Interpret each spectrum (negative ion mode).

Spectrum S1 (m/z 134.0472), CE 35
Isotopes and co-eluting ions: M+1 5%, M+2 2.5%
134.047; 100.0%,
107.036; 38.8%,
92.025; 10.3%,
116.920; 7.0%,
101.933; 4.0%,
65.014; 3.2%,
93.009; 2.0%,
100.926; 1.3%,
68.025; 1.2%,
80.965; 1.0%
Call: Level 2: Adenine | C5H5N5 | [M-H]- | Nc1ncnc2[nH]cnc12. Class: Imidazopyrimidines. Retention time: 1.1 min.
Assigned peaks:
m/z 65.014 C3HN2-
m/z 92.025 C4H2N3-
m/z 107.036 C4H3N4-
m/z 134.047 C5H4N5- precursor

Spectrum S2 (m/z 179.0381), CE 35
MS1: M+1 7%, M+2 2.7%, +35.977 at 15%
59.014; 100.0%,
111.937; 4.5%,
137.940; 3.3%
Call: Tentative composition C6H11O4S-. Estimated probability 0.68. Retention time: 1.2 min.
Assigned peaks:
m/z 59.014 C2H3O2-

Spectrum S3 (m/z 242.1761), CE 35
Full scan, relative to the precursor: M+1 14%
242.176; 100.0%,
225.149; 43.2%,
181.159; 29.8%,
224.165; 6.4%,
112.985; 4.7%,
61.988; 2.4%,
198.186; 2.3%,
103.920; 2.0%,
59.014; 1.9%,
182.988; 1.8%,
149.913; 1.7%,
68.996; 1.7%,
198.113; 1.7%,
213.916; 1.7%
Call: C13H24NO3-; most likely C13H25NO3 as [M-H]-. No structure assigned. Likely class: Fatty Acyls. Estimated probability 0.98. Retention time: 1.5 min.
Assigned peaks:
m/z 59.014 C2H3O2-
m/z 181.159 C12H21O-
m/z 198.186 C12H24NO-
m/z 224.165 C13H22NO2-
m/z 225.149 C13H21O3-
m/z 242.176 C13H24NO3- precursor
Candidates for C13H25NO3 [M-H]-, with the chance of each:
13-amino-13-oxotridecanoic acid, NC(=O)CCCCCCCCCCCC(=O)O (in silico) 0.17
none of these 0.83

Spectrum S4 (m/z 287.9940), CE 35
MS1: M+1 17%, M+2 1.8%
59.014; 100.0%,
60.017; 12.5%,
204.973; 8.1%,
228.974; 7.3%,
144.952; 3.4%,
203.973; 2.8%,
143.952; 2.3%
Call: Not annotated. Retention time: 1.6 min.

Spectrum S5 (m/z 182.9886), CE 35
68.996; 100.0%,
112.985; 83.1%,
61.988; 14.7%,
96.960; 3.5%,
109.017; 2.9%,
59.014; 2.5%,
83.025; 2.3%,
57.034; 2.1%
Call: Ion formula C3HF6O2-; adduct and structure open. Likely class: Organooxygen compounds. Estimated probability 0.99. Retention time: 1.7 min.
Assigned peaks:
m/z 68.996 CF3-
m/z 112.985 C2F3O2-

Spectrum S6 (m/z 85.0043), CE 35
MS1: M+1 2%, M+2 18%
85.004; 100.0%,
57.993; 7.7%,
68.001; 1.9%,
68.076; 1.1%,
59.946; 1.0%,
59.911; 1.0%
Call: C2HN2O2-; most likely C2H2N2O2 as [M-H]-. No structure assigned. Estimated probability 0.99. Retention time: 1.7 min.
Assigned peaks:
m/z 57.993 CNO2-
m/z 68.001 C2N2O-•
m/z 85.004 C2HN2O2- precursor
Candidates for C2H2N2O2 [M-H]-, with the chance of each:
1-cyano-N-hydroxyformamide, N#CC(=O)NO 0.29
Furoxan, [O-][n+]1ccno1 0.10
none of these 0.61

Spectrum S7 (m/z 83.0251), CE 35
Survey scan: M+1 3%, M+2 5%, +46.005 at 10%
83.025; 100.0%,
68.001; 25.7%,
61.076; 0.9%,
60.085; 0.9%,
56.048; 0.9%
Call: C3H3N2O-; most likely C3H4N2O as [M-H]-. No structure assigned. Estimated probability 0.95. Retention time: 2.0 min.
Assigned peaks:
m/z 68.001 C2N2O-•
m/z 83.025 C3H3N2O- precursor
Candidates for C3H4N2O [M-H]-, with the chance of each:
1,3-Dihydroimidazol-2-one, O=c1[nH]cc[nH]1 0.11
methyl cyanomethanimidate, COC(=N)C#N 0.03
none of these 0.86

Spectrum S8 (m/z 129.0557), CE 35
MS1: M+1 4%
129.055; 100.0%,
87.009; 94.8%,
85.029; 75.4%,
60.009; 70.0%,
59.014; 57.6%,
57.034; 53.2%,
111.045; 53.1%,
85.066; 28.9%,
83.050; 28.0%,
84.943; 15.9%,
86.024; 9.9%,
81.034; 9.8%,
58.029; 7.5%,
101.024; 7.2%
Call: Ion formula C6H9O3-; adduct and structure open. Estimated probability 1.00. Retention time: 2.1 min.
Assigned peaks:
m/z 57.034 C3H5O-
m/z 59.014 C2H3O2-
m/z 81.034 C5H5O-
m/z 83.050 C5H7O-
m/z 85.029 C4H5O2-
m/z 85.066 C5H9O-
m/z 87.009 C3H3O3-
m/z 101.024 C4H5O3-
m/z 111.045 C6H7O2-
m/z 129.055 C6H9O3- precursor

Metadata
Organism: Homo sapiens
Instrument: Thermo Orbitrap Fusion Lumos Tribrid
This injection: material: pre-infusion CD19 CAR-T cells; method: HILIC negative mode; clinical group: leukemia; sample source: CAR-T cells; outcome: Long term responders
Data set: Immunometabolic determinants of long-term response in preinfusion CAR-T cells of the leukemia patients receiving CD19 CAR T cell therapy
